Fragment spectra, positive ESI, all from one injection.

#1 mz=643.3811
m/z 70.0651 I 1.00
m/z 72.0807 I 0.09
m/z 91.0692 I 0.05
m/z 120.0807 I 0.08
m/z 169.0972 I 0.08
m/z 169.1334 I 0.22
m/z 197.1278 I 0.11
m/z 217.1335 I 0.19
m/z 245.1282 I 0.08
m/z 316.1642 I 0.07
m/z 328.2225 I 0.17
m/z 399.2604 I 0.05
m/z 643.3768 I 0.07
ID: Likely formula C33H50N6O7 ([M+H]+, ion C33H51N6O7+). Eluted at 4.7 min.
Peaks: 70.0651 = C4H8N+ | 72.0807 = C4H10N+ | 169.0972 = C8H13N2O2+ | 169.1334 = C9H17N2O+ | 197.1278 = C10H17N2O2+ | 217.1335 = C13H17N2O+ | 245.1282 = C14H17N2O2+ | 328.2225 = C16H30N3O4+ | 399.2604 = C19H35N4O5+ | 643.3768 = C33H51N6O7+ (precursor)

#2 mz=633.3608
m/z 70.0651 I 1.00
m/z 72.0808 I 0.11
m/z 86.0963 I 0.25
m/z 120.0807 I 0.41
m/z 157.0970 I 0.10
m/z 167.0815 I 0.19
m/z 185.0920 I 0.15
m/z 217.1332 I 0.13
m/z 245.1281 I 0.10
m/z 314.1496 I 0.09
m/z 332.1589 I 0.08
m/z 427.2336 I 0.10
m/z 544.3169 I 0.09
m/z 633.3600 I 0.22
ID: Likely formula C31H48N6O8 ([M+H]+, ion C31H49N6O8+). Eluted at 4.6 min.
Peaks: 70.0651 = C4H8N+ | 72.0808 = C4H10N+ | 86.0963 = C5H12N+ | 157.0970 = C7H13N2O2+ | 167.0815 = C8H11N2O2+ | 185.0920 = C8H13N2O3+ | 217.1332 = C13H17N2O+ | 245.1281 = C14H17N2O2+ | 314.1496 = C17H20N3O3+ | 633.3600 = C31H49N6O8+ (precursor)
Possible structures for C31H48N6O8 [M+H]+ (probability): CC(C)CC(NC(=O)C(CO)NC(=O)C1CCCN1C(=O)C(N)Cc1ccccc1)C(=O)NC(C(=O)NC(C)C(=O)O)C(C)C (in silico) 0.10 | other 0.90

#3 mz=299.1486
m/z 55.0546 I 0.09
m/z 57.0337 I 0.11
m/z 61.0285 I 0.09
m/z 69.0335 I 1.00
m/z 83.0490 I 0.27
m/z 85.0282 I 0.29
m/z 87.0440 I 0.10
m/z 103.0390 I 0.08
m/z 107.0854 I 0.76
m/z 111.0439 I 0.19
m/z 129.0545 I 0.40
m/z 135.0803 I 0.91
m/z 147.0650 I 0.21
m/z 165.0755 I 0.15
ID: Likely formula C15H22O6 ([M+H]+, ion C15H23O6+). Eluted at 4.5 min.
Peaks: 55.0546 = C4H7+ | 57.0337 = C3H5O+ | 61.0285 = C2H5O2+ | 69.0335 = C4H5O+ | 83.0490 = C5H7O+ | 85.0282 = C4H5O2+ | 87.0440 = C4H7O2+ | 103.0390 = C4H7O3+ | 107.0854 = C8H11+ | 111.0439 = C6H7O2+ | 129.0545 = C6H9O3+ | 135.0803 = C9H11O+ | 147.0650 = C6H11O4+ | 165.0755 = C6H13O5+
Possible structures for C15H22O6 [M+H]+ (probability): Cc1ccc(C2OCC(O)C(C(O)C(O)CO)O2)cc1C 0.14 | Cc1ccc(C2OC(CO)C(O)C(C(O)CO)O2)cc1C 0.11 | Cc1ccc(C2OCC(O)C(C(O)C(O)CO)O2)c(C)c1 0.05 | other 0.70

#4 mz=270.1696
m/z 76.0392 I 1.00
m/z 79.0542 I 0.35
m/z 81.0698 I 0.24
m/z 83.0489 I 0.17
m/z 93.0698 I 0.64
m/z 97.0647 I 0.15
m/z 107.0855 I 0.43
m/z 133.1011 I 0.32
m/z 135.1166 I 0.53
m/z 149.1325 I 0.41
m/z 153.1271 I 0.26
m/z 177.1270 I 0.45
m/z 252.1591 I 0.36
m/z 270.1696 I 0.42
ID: Likely formula C14H23NO4 ([M+H]+, ion C14H24NO4+). Eluted at 4.7 min.
Peaks: 76.0392 = C2H6NO2+ | 79.0542 = C6H7+ | 81.0698 = C6H9+ | 83.0489 = C5H7O+ | 93.0698 = C7H9+ | 97.0647 = C6H9O+ | 107.0855 = C8H11+ | 133.1011 = C10H13+ | 135.1166 = C10H15+ | 149.1325 = C11H17+ | 153.1271 = C10H17O+ | 177.1270 = C12H17O+ loss of C2H7NO3 | 252.1591 = C14H22NO3+ loss of H2O | 270.1696 = C14H24NO4+ (precursor)
Possible structures for C14H23NO4 [M+H]+ (probability): CCCCCC1C(=O)CCC1CC(=O)NCC(=O)O (in silico) 0.12 | other 0.88

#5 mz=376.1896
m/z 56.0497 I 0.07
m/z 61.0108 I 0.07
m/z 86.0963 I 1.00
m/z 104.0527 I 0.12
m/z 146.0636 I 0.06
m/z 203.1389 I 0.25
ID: Likely formula C16H29N3O5S ([M+H]+, ion C16H30N3O5S+). Eluted at 4.7 min.
Peaks: 56.0497 = C3H6N+ | 61.0108 = C2H5S+ | 86.0963 = C5H12N+ | 104.0527 = C4H10NS+ | 146.0636 = C6H12NOS+ | 203.1389 = C9H19N2O3+
Possible structures for C16H29N3O5S [M+H]+ (probability): CSCCC(NC(C)=O)C(=O)NC(CC(C)C)C(=O)NC(C)C(=O)O (in silico) 0.10 | COC(=O)CNC(=O)C(CC(C)C)NC(=O)C(CCSC)NC(C)=O (in silico) 0.04 | other 0.86

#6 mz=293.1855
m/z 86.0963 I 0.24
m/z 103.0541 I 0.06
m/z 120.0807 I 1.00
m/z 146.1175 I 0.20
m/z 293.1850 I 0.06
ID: Likely formula C16H24N2O3 ([M+H]+, ion C16H25N2O3+). Eluted at 4.6 min.
Peaks: 86.0963 = C5H12N+ | 103.0541 = C8H7+ | 146.1175 = C7H16NO2+ | 293.1850 = C16H25N2O3+ (precursor)
Possible structures for C16H24N2O3 [M+H]+ (probability): COC(=O)C(CC(C)C)NC(=O)C(N)Cc1ccccc1 0.46 | COC(=O)C(Cc1ccccc1)NC(=O)C(N)CC(C)C 0.07 | CCC(C)C(NC(=O)C(N)Cc1ccccc1)C(=O)OC (in silico) 0.03 | other 0.44

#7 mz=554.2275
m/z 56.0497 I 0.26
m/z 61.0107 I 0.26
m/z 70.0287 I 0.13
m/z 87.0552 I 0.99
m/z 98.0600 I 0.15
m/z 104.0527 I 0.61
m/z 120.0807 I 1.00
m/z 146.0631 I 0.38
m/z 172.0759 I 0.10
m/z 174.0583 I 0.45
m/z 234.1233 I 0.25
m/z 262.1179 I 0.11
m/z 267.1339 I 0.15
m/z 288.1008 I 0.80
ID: Likely formula C24H35N5O8S ([M+H]+, ion C24H36N5O8S+). Eluted at 4.6 min.
Peaks: 56.0497 = C3H6N+ | 61.0107 = C2H5S+ | 70.0287 = C3H4NO+ | 87.0552 = C3H7N2O+ | 98.0600 = C5H8NO+ | 104.0527 = C4H10NS+ | 146.0631 = C6H12NOS+ | 172.0759 = C11H10NO+ | 174.0583 = C7H12NO2S+ | 234.1233 = C12H16N3O2+ | 262.1179 = C13H16N3O3+ | 267.1339 = C13H19N2O4+

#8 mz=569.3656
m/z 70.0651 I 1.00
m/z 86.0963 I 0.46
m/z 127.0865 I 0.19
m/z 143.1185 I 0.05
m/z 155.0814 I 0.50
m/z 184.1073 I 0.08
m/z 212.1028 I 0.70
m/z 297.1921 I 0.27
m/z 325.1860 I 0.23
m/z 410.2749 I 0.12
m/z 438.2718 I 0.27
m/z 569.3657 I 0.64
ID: Likely formula C27H48N6O7 ([M+H]+, ion C27H49N6O7+). Class: Polypeptides. Eluted at 4.7 min.
Peaks: 70.0651 = C4H8N+ | 86.0963 = C5H12N+ | 127.0865 = C6H11N2O+ | 143.1185 = C7H15N2O+ | 155.0814 = C7H11N2O2+ | 184.1073 = C8H14N3O2+ | 212.1028 = C9H14N3O3+ | 297.1921 = C14H25N4O3+ | 325.1860 = C15H25N4O4+ | 410.2749 = C20H36N5O4+ | 438.2718 = C21H36N5O5+ | 569.3657 = C27H49N6O7+ (precursor)

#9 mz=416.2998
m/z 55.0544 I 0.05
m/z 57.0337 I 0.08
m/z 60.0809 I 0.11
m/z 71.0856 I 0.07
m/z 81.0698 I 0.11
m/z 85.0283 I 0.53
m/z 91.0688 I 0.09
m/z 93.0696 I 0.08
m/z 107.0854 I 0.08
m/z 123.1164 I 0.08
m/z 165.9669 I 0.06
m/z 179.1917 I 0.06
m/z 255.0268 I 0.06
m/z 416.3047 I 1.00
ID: [M+H]+ of CAR 15:1;O2, C22H41NO6 (rule-based lipid annotation). Eluted at 4.7 min.
Peaks: 55.0544 = C4H7+ | 57.0337 = C3H5O+ | 60.0809 = C3H10N+ | 71.0856 = C5H11+ | 81.0698 = C6H9+ | 85.0283 = C4H5O2+ | 93.0696 = C7H9+ | 107.0854 = C8H11+ | 123.1164 = C9H15+ | 416.3047 = C22H42NO6+ (precursor)

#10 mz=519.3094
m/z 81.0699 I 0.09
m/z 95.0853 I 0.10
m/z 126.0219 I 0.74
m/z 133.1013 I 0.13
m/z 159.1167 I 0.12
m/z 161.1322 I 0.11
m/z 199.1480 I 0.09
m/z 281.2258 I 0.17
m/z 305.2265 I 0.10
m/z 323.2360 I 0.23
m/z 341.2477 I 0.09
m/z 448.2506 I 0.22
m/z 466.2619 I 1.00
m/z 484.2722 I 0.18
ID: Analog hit: a known compound | CC(CCC(=O)O)C1CCC2C3C(O)CC4CC(NCCS(=O)(=O)O)CCC4(C)C3CCC12C | [M+NH4]+ | delta +1.9793 | +O -CH2. Formula C25H43NO7S, [M+NH4]+. The link is tentative. Eluted at 4.7 min.
Peaks: 81.0699 = C6H9+ | 95.0853 = C7H11+ | 126.0219 = C2H8NO3S+ | 133.1013 = C10H13+ | 159.1167 = C12H15+ | 161.1322 = C12H17+ | 199.1480 = C15H19+ | 341.2477 = C23H33O2+ | 448.2506 = C25H38NO4S+ loss of H9NO3 | 466.2619 = C25H40NO5S+ loss of 2 H2O + NH3 | 484.2722 = C25H42NO6S+ loss of H2O + NH3

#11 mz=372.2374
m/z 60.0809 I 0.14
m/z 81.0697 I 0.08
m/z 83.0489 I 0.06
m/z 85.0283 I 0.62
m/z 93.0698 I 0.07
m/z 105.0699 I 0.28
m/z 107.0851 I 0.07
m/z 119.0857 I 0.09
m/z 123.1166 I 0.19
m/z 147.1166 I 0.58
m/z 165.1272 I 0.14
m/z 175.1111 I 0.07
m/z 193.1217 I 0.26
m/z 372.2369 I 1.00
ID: Level 3: CAR 12:2;O2 | C19H33NO6 | [M+H]+. Eluted at 4.6 min.
Peaks: 60.0809 = C3H10N+ | 81.0697 = C6H9+ | 83.0489 = C5H7O+ | 85.0283 = C4H5O2+ | 93.0698 = C7H9+ | 105.0699 = C8H9+ | 107.0851 = C8H11+ | 119.0857 = C9H11+ | 123.1166 = C9H15+ | 147.1166 = C11H15+ | 165.1272 = C11H17O+ | 175.1111 = C12H15O+ | 193.1217 = C12H17O2+ | 372.2369 = C19H34NO6+ (precursor)

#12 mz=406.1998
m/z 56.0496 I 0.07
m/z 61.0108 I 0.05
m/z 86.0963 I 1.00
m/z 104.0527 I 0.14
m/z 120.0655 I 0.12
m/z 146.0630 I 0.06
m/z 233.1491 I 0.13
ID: Likely formula C17H31N3O6S ([M+H]+, ion C17H32N3O6S+). Eluted at 4.6 min.
Peaks: 56.0496 = C3H6N+ | 61.0108 = C2H5S+ | 86.0963 = C5H12N+ | 104.0527 = C4H10NS+ | 146.0630 = C6H12NOS+ | 233.1491 = C10H21N2O4+
Possible structures for C17H31N3O6S [M+H]+ (probability): COC(=O)C(CO)NC(=O)C(CC(C)C)NC(=O)C(CCSC)NC(C)=O (in silico) 0.17 | other 0.83

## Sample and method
Source: Mus musculus
Mass spectrometer: Q Exactive
Extract: 70% methanol
Material: liver
Genotype: Baat knockout
Data set: BAAT knockout mouse metabolome
